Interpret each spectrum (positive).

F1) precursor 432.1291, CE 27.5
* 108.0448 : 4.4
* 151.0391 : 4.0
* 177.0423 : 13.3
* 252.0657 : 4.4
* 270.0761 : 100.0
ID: Ion formula C21H22NO9+; adduct and structure open. Class: Organooxygen compounds.
Peak assignments: 108.0448 C6H6NO+ | 151.0391 C8H7O3+ | 177.0423 C9H7NO3+• | 252.0657 C15H10NO3+ | 270.0761 C15H12NO4+

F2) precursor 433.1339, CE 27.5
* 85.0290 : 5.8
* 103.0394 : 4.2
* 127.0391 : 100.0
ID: Likely formula C18H24O12 ([M+H]+, ion C18H25O12+).
Structure candidates for C18H24O12 [M+H]+, most likely first: 0.30 Licoagroside B, Cc1occc(=O)c1OC1OC(COC(=O)CC(C)(O)CC(=O)O)C(O)C(O)C1O | 0.70 none of these
Peak assignments: 85.0290 C4H5O2+ | 103.0394 C4H7O3+ | 127.0391 C6H7O3+

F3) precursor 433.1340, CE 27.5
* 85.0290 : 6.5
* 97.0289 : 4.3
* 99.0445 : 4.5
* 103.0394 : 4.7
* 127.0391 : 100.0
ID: Likely formula C18H24O12 ([M+H]+, ion C18H25O12+). Class: Saccharolipids.
Structure candidates for C18H24O12 [M+H]+, most likely first: 0.30 Licoagroside B, Cc1occc(=O)c1OC1OC(COC(=O)CC(C)(O)CC(=O)O)C(O)C(O)C1O | 0.70 none of these
Peak assignments: 85.0290 C4H5O2+ | 97.0289 C5H5O2+ | 99.0445 C5H7O2+ | 103.0394 C4H7O3+ | 127.0391 C6H7O3+

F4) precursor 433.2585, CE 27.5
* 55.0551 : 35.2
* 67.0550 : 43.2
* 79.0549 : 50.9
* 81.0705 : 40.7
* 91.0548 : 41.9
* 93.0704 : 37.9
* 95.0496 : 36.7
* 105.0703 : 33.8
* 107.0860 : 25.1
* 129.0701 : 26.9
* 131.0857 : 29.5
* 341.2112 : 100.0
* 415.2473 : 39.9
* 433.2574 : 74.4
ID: Ion formula C25H37O6+; adduct and structure open.
Peak assignments: 55.0551 C4H7+ | 67.0550 C5H7+ | 79.0549 C6H7+ | 81.0705 C6H9+ | 91.0548 C7H7+ | 93.0704 C7H9+ | 95.0496 C6H7O+ | 105.0703 C8H9+ | 107.0860 C8H11+ | 129.0701 C10H9+ | 131.0857 C10H11+ | 341.2112 C22H29O3+ (loss of C3H8O3) | 415.2473 C25H35O5+ (loss of H2O) | 433.2574 C25H37O6+ (precursor)

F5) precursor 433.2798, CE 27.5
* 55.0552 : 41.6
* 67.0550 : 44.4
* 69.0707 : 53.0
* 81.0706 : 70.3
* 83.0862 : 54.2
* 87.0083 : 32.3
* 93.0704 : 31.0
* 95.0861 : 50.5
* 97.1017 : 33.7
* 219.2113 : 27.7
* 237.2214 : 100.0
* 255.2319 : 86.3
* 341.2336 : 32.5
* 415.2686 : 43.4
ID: Likely formula C22H40O8 ([M+H]+, ion C22H41O8+).
Peak assignments: 55.0552 C4H7+ | 67.0550 C5H7+ | 69.0707 C5H9+ | 81.0706 C6H9+ | 83.0862 C6H11+ | 87.0083 C3H3O3+ | 93.0704 C7H9+ | 95.0861 C7H11+ | 97.1017 C7H13+ | 219.2113 C16H27+ | 237.2214 C16H29O+ | 255.2319 C16H31O2+ | 341.2336 C19H33O5+ (loss of C3H8O3) | 415.2686 C22H39O7+ (loss of H2O)

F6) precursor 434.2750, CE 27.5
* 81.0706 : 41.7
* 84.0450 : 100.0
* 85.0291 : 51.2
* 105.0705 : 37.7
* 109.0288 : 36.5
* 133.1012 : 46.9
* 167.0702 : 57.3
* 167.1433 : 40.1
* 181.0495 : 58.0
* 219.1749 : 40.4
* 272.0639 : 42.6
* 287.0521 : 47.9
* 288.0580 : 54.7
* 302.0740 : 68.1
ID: Ion formula C21H40NO8+; adduct and structure open.
Peak assignments: 81.0706 C6H9+ | 85.0291 C4H5O2+ | 105.0705 C8H9+ | 109.0288 C6H5O2+ | 133.1012 C10H13+ | 167.0702 C9H11O3+ | 167.1433 C11H19O+ | 181.0495 C9H9O4+ | 219.1749 C15H23O+

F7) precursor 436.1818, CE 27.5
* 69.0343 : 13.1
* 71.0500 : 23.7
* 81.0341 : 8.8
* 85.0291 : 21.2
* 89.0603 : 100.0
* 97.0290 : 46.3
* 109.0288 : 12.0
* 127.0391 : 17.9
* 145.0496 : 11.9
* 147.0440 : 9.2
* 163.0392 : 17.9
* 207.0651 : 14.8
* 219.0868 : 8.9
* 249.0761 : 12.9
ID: Likely formula C18H26O11 ([M+NH4]+, ion C18H30NO11+). Class: Organooxygen compounds.
Peak assignments: 69.0343 C4H5O+ | 71.0500 C4H7O+ | 81.0341 C5H5O+ | 85.0291 C4H5O2+ | 89.0603 C4H9O2+ | 97.0290 C5H5O2+ | 109.0288 C6H5O2+ | 127.0391 C6H7O3+ | 145.0496 C6H9O4+ | 147.0440 C9H7O2+ | 163.0392 C9H7O3+ | 207.0651 C11H11O4+ | 219.0868 C9H15O6+

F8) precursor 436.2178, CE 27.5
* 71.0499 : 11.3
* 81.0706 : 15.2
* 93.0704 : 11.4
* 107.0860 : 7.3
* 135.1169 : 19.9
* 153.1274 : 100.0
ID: Likely formula C19H30O10 ([M+NH4]+, ion C19H34NO10+).
Peak assignments: 71.0499 C4H7O+ | 81.0706 C6H9+ | 93.0704 C7H9+ | 107.0860 C8H11+ | 135.1169 C10H15+ | 153.1274 C10H17O+

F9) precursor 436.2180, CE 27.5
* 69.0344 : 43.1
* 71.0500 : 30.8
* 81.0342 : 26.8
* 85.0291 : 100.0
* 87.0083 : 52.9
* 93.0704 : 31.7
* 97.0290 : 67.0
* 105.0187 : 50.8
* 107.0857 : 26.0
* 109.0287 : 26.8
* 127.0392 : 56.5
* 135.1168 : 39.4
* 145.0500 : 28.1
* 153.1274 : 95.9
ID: Likely formula C19H30O10 ([M+NH4]+, ion C19H34NO10+).
Peak assignments: 69.0344 C4H5O+ | 71.0500 C4H7O+ | 81.0342 C5H5O+ | 85.0291 C4H5O2+ | 87.0083 C3H3O3+ | 93.0704 C7H9+ | 97.0290 C5H5O2+ | 105.0187 C3H5O4+ | 107.0857 C8H11+ | 109.0287 C6H5O2+ | 127.0392 C6H7O3+ | 135.1168 C10H15+ | 145.0500 C6H9O4+ | 153.1274 C10H17O+

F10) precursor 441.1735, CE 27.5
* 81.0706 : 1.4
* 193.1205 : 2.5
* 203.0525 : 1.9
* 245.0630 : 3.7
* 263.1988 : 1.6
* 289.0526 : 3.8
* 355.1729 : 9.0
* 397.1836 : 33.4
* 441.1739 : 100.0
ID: Likely formula C19H30O10 ([M+Na]+, ion C19H30NaO10+).
Peak assignments: 81.0706 C6H9+ | 193.1205 C10H18NaO2+ | 203.0525 C6H12NaO6+ | 245.0630 C8H14NaO7+ | 263.1988 C15H28NaO2+ | 289.0526 C9H14NaO9+ | 355.1729 C16H28NaO7+ (loss of C3H2O3) | 397.1836 C18H30NaO8+ (loss of CO2) | 441.1739 C19H30NaO10+ (precursor)

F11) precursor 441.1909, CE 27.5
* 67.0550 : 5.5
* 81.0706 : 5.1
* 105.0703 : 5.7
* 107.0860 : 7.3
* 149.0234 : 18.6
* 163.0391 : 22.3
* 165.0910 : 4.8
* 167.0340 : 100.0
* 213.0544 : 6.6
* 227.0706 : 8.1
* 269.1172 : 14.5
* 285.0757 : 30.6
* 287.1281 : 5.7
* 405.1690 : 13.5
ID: Best ion formula, uncertain: C25H29O7+.
Peak assignments: 67.0550 C5H7+ | 81.0706 C6H9+ | 105.0703 C8H9+ | 107.0860 C8H11+ | 149.0234 C8H5O3+ | 163.0391 C9H7O3+ | 165.0910 C10H13O2+ | 167.0340 C8H7O4+ | 213.0544 C13H9O3+ | 227.0706 C14H11O3+ | 269.1172 C17H17O3+ | 285.0757 C16H13O5+ | 287.1281 C17H19O4+ | 405.1690 C25H25O5+ (loss of 2 H2O)

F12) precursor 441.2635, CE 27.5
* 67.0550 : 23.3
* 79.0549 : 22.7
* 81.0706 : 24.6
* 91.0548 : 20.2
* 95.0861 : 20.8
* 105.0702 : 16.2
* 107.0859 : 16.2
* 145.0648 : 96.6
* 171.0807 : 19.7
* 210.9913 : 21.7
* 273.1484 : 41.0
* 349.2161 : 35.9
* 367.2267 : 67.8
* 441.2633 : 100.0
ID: Ion formula C27H37O5+; adduct and structure open.
Peak assignments: 67.0550 C5H7+ | 79.0549 C6H7+ | 81.0706 C6H9+ | 91.0548 C7H7+ | 95.0861 C7H11+ | 105.0702 C8H9+ | 107.0859 C8H11+ | 145.0648 C10H9O+ | 171.0807 C12H11O+ | 273.1484 C17H21O3+ | 349.2161 C24H29O2+ (loss of C3H8O3) | 367.2267 C24H31O3+ (loss of C3H6O2) | 441.2633 C27H37O5+ (precursor)

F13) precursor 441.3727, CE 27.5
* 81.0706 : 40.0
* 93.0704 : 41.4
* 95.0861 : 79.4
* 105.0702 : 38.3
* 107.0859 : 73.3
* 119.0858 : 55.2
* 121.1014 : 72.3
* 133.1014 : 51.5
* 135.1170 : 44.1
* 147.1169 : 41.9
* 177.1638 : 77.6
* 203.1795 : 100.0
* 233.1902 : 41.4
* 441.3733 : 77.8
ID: Ion formula C30H49O2+; adduct and structure open.
Peak assignments: 81.0706 C6H9+ | 93.0704 C7H9+ | 95.0861 C7H11+ | 105.0702 C8H9+ | 107.0859 C8H11+ | 119.0858 C9H11+ | 121.1014 C9H13+ | 133.1014 C10H13+ | 135.1170 C10H15+ | 147.1169 C11H15+ | 177.1638 C13H21+ | 203.1795 C15H23+ | 233.1902 C16H25O+ | 441.3733 C30H49O2+ (precursor)

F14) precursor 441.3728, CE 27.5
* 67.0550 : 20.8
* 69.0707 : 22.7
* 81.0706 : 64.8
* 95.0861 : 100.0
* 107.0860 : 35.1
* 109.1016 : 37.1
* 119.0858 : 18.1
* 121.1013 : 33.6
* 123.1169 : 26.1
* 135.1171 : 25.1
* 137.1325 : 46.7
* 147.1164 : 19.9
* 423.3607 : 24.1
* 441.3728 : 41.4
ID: Ion formula C30H49O2+; adduct and structure open. Class: Prenol lipids.
Structure candidates for C30H48O2 [M+H]+, most likely first: 0.08 allobetulone, CC1(C)CCC23CCC4(C)C(CCC5C6(C)CCC(=O)C(C)(C)C6CCC54C)C2C1OC3 | 0.04 Betulinaldehyde, C=C(C)C1CCC2(C=O)CCC3(C)C(CCC4C5(C)CCC(O)C(C)(C)C5CCC43C)C12 | 0.04 CC1(C)CCC23CCC4(C)C(CCC5C6(C)C(=O)CCC(C)(C)C6CCC54C)C2C1OC3 | 0.03 C=C(C=O)C1CCC2(C)CCC3(C)C(CCC4C5(C)CCC(O)C(C)(C)C5CCC43C)C12 | 0.81 none of these
Peak assignments: 67.0550 C5H7+ | 69.0707 C5H9+ | 81.0706 C6H9+ | 95.0861 C7H11+ | 107.0860 C8H11+ | 109.1016 C8H13+ | 119.0858 C9H11+ | 121.1013 C9H13+ | 123.1169 C9H15+ | 135.1171 C10H15+ | 137.1325 C10H17+ | 147.1164 C11H15+ | 441.3728 C30H49O2+ (precursor)

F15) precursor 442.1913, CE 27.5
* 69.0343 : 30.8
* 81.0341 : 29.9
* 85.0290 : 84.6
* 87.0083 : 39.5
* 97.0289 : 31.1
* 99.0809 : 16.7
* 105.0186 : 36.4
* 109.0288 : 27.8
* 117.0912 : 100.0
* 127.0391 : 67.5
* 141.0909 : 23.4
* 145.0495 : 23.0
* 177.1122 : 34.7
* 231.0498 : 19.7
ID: Likely formula C17H28O12 ([M+NH4]+, ion C17H32NO12+).
Peak assignments: 69.0343 C4H5O+ | 81.0341 C5H5O+ | 85.0290 C4H5O2+ | 87.0083 C3H3O3+ | 97.0289 C5H5O2+ | 99.0809 C6H11O+ | 105.0186 C3H5O4+ | 109.0288 C6H5O2+ | 117.0912 C6H13O2+ | 127.0391 C6H7O3+ | 141.0909 C8H13O2+ | 145.0495 C6H9O4+ | 177.1122 C8H17O4+ | 231.0498 C9H11O7+

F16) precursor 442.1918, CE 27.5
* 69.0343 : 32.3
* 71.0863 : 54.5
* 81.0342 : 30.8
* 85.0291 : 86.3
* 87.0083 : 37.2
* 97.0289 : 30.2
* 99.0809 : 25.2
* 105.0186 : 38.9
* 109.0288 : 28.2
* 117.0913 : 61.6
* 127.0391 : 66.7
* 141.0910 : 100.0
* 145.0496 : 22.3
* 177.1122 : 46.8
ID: Likely formula C17H28O12 ([M+NH4]+, ion C17H32NO12+).
Peak assignments: 69.0343 C4H5O+ | 71.0863 C5H11+ | 81.0342 C5H5O+ | 85.0291 C4H5O2+ | 87.0083 C3H3O3+ | 97.0289 C5H5O2+ | 99.0809 C6H11O+ | 105.0186 C3H5O4+ | 109.0288 C6H5O2+ | 117.0913 C6H13O2+ | 127.0391 C6H7O3+ | 141.0910 C8H13O2+ | 145.0496 C6H9O4+ | 177.1122 C8H17O4+

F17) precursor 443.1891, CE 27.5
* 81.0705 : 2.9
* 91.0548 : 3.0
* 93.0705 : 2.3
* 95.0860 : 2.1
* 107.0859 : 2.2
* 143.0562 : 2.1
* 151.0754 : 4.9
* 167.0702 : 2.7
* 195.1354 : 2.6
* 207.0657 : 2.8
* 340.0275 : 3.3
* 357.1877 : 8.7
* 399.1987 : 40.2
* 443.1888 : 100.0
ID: Likely formula C19H32O10 ([M+Na]+, ion C19H32NaO10+).
Peak assignments: 81.0705 C6H9+ | 91.0548 C7H7+ | 93.0705 C7H9+ | 95.0860 C7H11+ | 107.0859 C8H11+ | 151.0754 C9H11O2+ | 167.0702 C9H11O3+ | 195.1354 C10H20NaO2+ | 207.0657 C11H11O4+ | 357.1877 C16H30NaO7+ (loss of C3H2O3) | 399.1987 C18H32NaO8+ (loss of CO2) | 443.1888 C19H32NaO10+ (precursor)

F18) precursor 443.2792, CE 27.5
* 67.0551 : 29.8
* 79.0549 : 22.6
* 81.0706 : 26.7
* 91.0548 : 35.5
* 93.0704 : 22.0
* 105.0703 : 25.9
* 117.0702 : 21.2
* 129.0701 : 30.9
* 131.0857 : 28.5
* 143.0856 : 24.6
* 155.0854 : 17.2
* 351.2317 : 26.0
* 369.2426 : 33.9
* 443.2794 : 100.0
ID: Ion formula C27H39O5+; adduct and structure open.
Peak assignments: 67.0551 C5H7+ | 79.0549 C6H7+ | 81.0706 C6H9+ | 91.0548 C7H7+ | 93.0704 C7H9+ | 105.0703 C8H9+ | 117.0702 C9H9+ | 129.0701 C10H9+ | 131.0857 C10H11+ | 143.0856 C11H11+ | 155.0854 C12H11+ | 351.2317 C24H31O2+ (loss of C3H8O3) | 369.2426 C24H33O3+ (loss of C3H6O2) | 443.2794 C27H39O5+ (precursor)

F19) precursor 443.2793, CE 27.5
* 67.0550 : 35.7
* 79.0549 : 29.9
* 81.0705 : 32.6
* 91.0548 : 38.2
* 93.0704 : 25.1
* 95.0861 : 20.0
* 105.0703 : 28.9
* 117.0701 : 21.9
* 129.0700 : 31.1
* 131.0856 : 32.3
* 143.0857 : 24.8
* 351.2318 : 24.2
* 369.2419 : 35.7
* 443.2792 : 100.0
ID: Ion formula C27H39O5+; adduct and structure open.
Peak assignments: 67.0550 C5H7+ | 79.0549 C6H7+ | 81.0705 C6H9+ | 91.0548 C7H7+ | 93.0704 C7H9+ | 95.0861 C7H11+ | 105.0703 C8H9+ | 117.0701 C9H9+ | 129.0700 C10H9+ | 131.0856 C10H11+ | 143.0857 C11H11+ | 351.2318 C24H31O2+ (loss of C3H8O3) | 369.2419 C24H33O3+ (loss of C3H6O2) | 443.2792 C27H39O5+ (precursor)

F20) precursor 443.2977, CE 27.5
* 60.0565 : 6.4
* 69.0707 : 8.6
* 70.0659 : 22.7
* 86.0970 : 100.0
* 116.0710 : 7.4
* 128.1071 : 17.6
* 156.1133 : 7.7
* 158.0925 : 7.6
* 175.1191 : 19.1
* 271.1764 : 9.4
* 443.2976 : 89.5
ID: Likely formula C20H38N6O5 ([M+H]+, ion C20H39N6O5+).
Structure candidates for C20H38N6O5 [M+H]+, most likely first: 0.30 Leupeptin acid, CC(=O)NC(CC(C)C)C(=O)NC(CC(C)C)C(=O)NC(CCCN=C(N)N)C(=O)O | 0.70 none of these
Peak assignments: 69.0707 C5H9+ | 70.0659 C4H8N+ | 86.0970 C5H12N+ | 116.0710 C5H10NO2+ | 128.1071 C7H14NO+ | 156.1133 C7H14N3O+ | 158.0925 C6H12N3O2+ | 175.1191 C6H15N4O2+ | 271.1764 C12H23N4O3+ | 443.2976 C20H39N6O5+ (precursor)

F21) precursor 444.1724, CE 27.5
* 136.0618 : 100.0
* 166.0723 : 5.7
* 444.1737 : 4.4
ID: Likely formula C17H25N5O9 ([M+H]+, ion C17H26N5O9+). Class: Purine nucleosides.
Structure candidates for C17H25N5O9 [M+H]+, most likely first: 0.05 COC1C(OC2OC(CO)C(O)C(O)C2O)C(CO)OC1n1cnc2c(N)ncnc21 (in silico) | 0.05 COC1C(CO)OC(n2cnc3c(N)ncnc32)C1OC1OC(CO)C(O)C(O)C1O (in silico) | 0.90 none of these
Peak assignments: 136.0618 C5H6N5+ | 166.0723 C6H8N5O+ | 444.1737 C17H26N5O9+ (precursor)

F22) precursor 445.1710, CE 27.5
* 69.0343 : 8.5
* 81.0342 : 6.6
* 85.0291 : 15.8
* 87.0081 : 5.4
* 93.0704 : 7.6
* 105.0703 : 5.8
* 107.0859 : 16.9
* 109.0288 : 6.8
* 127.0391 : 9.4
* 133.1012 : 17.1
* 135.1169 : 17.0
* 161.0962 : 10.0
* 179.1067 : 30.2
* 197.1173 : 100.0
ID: Likely formula C20H28O11 ([M+H]+, ion C20H29O11+).
Structure candidates for C20H28O11 [M+H]+, most likely first: 0.11 CC1(C)CC(OC2OC(COC(=O)CC(=O)O)C(O)C(O)C2O)CC2(C)OC(=O)C=C12 (in silico) | 0.89 none of these
Peak assignments: 69.0343 C4H5O+ | 81.0342 C5H5O+ | 85.0291 C4H5O2+ | 87.0081 C3H3O3+ | 93.0704 C7H9+ | 105.0703 C8H9+ | 107.0859 C8H11+ | 109.0288 C6H5O2+ | 127.0391 C6H7O3+ | 133.1012 C10H13+ | 135.1169 C10H15+ | 161.0962 C11H13O+ | 179.1067 C11H15O2+ | 197.1173 C11H17O3+

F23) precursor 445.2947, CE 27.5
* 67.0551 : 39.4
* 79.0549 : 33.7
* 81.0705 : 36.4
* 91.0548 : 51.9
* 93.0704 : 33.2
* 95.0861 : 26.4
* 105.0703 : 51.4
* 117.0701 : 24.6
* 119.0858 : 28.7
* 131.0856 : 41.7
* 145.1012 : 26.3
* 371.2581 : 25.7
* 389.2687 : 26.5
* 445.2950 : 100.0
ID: Ion formula C27H41O5+; adduct and structure open.
Peak assignments: 67.0551 C5H7+ | 79.0549 C6H7+ | 81.0705 C6H9+ | 91.0548 C7H7+ | 93.0704 C7H9+ | 95.0861 C7H11+ | 105.0703 C8H9+ | 117.0701 C9H9+ | 119.0858 C9H11+ | 131.0856 C10H11+ | 145.1012 C11H13+ | 371.2581 C24H35O3+ (loss of C3H6O2) | 389.2687 C24H37O4+ (loss of C3H4O) | 445.2950 C27H41O5+ (precursor)

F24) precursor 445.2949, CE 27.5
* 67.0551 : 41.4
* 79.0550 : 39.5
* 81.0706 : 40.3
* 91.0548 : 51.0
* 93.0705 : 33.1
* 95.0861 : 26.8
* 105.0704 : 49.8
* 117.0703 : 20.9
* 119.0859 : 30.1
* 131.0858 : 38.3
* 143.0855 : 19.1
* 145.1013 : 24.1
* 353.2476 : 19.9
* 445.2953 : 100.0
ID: Ion formula C27H41O5+; adduct and structure open.
Peak assignments: 67.0551 C5H7+ | 79.0550 C6H7+ | 81.0706 C6H9+ | 91.0548 C7H7+ | 93.0705 C7H9+ | 95.0861 C7H11+ | 105.0704 C8H9+ | 117.0703 C9H9+ | 119.0859 C9H11+ | 131.0858 C10H11+ | 143.0855 C11H11+ | 145.1013 C11H13+ | 353.2476 C24H33O2+ (loss of C3H8O3) | 445.2953 C27H41O5+ (precursor)

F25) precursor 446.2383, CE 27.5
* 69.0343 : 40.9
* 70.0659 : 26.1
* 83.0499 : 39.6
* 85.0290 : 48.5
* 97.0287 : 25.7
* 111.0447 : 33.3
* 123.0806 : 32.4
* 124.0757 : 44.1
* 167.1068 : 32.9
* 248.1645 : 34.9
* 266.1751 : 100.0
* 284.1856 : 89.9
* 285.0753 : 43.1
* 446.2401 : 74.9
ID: Ion formula C21H36NO9+; adduct and structure open.
Peak assignments: 69.0343 C4H5O+ | 70.0659 C4H8N+ | 83.0499 C5H7O+ | 85.0290 C4H5O2+ | 97.0287 C5H5O2+ | 111.0447 C6H7O2+ | 123.0806 C8H11O+ | 124.0757 C7H10NO+ | 167.1068 C10H15O2+ | 248.1645 C15H22NO2+ | 266.1751 C15H24NO3+ | 284.1856 C15H26NO4+ | 446.2401 C21H36NO9+ (precursor)

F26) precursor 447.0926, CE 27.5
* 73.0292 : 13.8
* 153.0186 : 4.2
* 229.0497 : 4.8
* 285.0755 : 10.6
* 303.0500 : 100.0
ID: Likely formula C21H18O11 ([M+H]+, ion C21H19O11+). Class: Flavonoids.
Structure candidates for C21H18O11 [M+H]+, most likely first: 0.13 CC1OC(Oc2c(-c3ccc(O)c(O)c3)oc3cc(O)cc(O)c3c2=O)C(=O)C(O)C1O (in silico) | 0.87 none of these
Peak assignments: 73.0292 C3H5O2+ | 153.0186 C7H5O4+ | 229.0497 C13H9O4+ | 285.0755 C16H13O5+ | 303.0500 C15H11O7+

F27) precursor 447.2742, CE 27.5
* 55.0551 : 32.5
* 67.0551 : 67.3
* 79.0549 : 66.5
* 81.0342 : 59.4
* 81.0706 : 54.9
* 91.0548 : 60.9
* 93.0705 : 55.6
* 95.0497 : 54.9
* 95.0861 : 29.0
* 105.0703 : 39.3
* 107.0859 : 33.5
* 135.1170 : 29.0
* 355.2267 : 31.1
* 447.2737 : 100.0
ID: Ion formula C26H39O6+; adduct and structure open.
Peak assignments: 55.0551 C4H7+ | 67.0551 C5H7+ | 79.0549 C6H7+ | 81.0342 C5H5O+ | 81.0706 C6H9+ | 91.0548 C7H7+ | 93.0705 C7H9+ | 95.0497 C6H7O+ | 95.0861 C7H11+ | 105.0703 C8H9+ | 107.0859 C8H11+ | 135.1170 C10H15+ | 355.2267 C23H31O3+ (loss of C3H8O3) | 447.2737 C26H39O6+ (precursor)

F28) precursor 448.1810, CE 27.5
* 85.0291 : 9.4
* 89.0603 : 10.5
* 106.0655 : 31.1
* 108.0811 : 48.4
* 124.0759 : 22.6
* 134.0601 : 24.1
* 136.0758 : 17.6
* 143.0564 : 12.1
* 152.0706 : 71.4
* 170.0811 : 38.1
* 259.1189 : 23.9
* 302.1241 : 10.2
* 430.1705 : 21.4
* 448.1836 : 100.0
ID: Ion formula C19H30NO11+; adduct and structure open.
Peak assignments: 85.0291 C4H5O2+ | 89.0603 C4H9O2+ | 106.0655 C7H8N+ | 108.0811 C7H10N+ | 124.0759 C7H10NO+ | 134.0601 C8H8NO+ | 136.0758 C8H10NO+ | 152.0706 C8H10NO2+ | 170.0811 C8H12NO3+ | 302.1241 C13H20NO7+ | 430.1705 C19H28NO10+ (loss of H2O) | 448.1836 C19H30NO11+ (precursor)

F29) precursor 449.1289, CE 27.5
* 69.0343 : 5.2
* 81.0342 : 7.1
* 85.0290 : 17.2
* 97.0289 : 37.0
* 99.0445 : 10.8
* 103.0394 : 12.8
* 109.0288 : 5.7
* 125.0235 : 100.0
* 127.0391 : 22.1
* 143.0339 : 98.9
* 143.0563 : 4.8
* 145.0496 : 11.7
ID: Level 3: related to the [M+H]+ ion of Licoagroside B, Cc1occc(=O)c1OC1OC(COC(=O)CC(C)(O)CC(=O)O)C(O)C(O)C1O, with +O (+15.9949 Da). So [M+H]+ of C18H24O13. The formula is firmer than the structure.
Peak assignments: 69.0343 C4H5O+ | 81.0342 C5H5O+ | 85.0290 C4H5O2+ | 97.0289 C5H5O2+ | 99.0445 C5H7O2+ | 103.0394 C4H7O3+ | 109.0288 C6H5O2+ | 125.0235 C6H5O3+ | 127.0391 C6H7O3+ | 143.0339 C6H7O4+ | 145.0496 C6H9O4+

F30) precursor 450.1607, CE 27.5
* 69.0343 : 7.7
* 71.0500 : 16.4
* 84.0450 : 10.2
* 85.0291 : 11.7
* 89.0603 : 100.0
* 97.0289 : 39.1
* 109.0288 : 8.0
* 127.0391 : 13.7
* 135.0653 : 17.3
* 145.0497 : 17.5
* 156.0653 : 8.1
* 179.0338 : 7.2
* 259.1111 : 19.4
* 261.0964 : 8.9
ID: Likely formula C18H24O12 ([M+NH4]+, ion C18H28NO12+).
Peak assignments: 69.0343 C4H5O+ | 71.0500 C4H7O+ | 85.0291 C4H5O2+ | 89.0603 C4H9O2+ | 97.0289 C5H5O2+ | 109.0288 C6H5O2+ | 127.0391 C6H7O3+ | 135.0653 C5H11O4+ | 145.0497 C6H9O4+ | 156.0653 C7H10NO3+ | 179.0338 C9H7O4+ | 261.0964 C11H17O7+

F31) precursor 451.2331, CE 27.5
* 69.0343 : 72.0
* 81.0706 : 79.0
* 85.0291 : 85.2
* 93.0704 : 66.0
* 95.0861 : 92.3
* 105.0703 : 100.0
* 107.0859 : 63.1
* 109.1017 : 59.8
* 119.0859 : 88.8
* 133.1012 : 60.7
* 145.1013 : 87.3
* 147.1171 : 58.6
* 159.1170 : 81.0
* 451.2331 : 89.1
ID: Ion formula C24H35O8+; adduct and structure open.
Peak assignments: 69.0343 C4H5O+ | 81.0706 C6H9+ | 85.0291 C4H5O2+ | 93.0704 C7H9+ | 95.0861 C7H11+ | 105.0703 C8H9+ | 107.0859 C8H11+ | 109.1017 C8H13+ | 119.0859 C9H11+ | 133.1012 C10H13+ | 145.1013 C11H13+ | 147.1171 C11H15+ | 159.1170 C12H15+ | 451.2331 C24H35O8+ (precursor)

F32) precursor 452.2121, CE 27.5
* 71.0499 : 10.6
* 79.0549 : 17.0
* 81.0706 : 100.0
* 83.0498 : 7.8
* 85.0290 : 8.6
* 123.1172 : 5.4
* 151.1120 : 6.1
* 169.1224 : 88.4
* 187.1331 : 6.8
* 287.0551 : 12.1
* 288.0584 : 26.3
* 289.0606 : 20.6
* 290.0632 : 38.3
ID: Likely formula C19H30O11 ([M+NH4]+, ion C19H34NO11+).
Peak assignments: 71.0499 C4H7O+ | 79.0549 C6H7+ | 81.0706 C6H9+ | 83.0498 C5H7O+ | 85.0290 C4H5O2+ | 123.1172 C9H15+ | 151.1120 C10H15O+ | 169.1224 C10H17O2+ | 187.1331 C10H19O3+ | 290.0632 C11H14O9+•

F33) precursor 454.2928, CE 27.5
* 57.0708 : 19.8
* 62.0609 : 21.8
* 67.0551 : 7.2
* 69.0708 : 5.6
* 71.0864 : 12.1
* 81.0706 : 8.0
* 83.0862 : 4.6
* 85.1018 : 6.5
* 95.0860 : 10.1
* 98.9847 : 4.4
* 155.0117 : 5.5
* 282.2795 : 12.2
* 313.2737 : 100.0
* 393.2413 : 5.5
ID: LPE 16:0, C21H44NO7P, [M+H]+; lysophosphatidylethanolamine by its class-specific fragments.
Peak assignments: 57.0708 C4H9+ | 62.0609 C2H8NO+ | 67.0551 C5H7+ | 69.0708 C5H9+ | 71.0864 C5H11+ | 81.0706 C6H9+ | 83.0862 C6H11+ | 85.1018 C6H13+ | 95.0860 C7H11+ | 98.9847 H4O4P+ | 282.2795 C18H36NO+ | 313.2737 C19H37O3+ | 393.2413 C19H38O6P+ (loss of C2H7NO)

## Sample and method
Organism listed for the study: Wisteria sinensis
Mass spectrometer: Q Exactive
Title: Reference metabolome of Wisteria sinensis, several tissues, redundant spectra removed
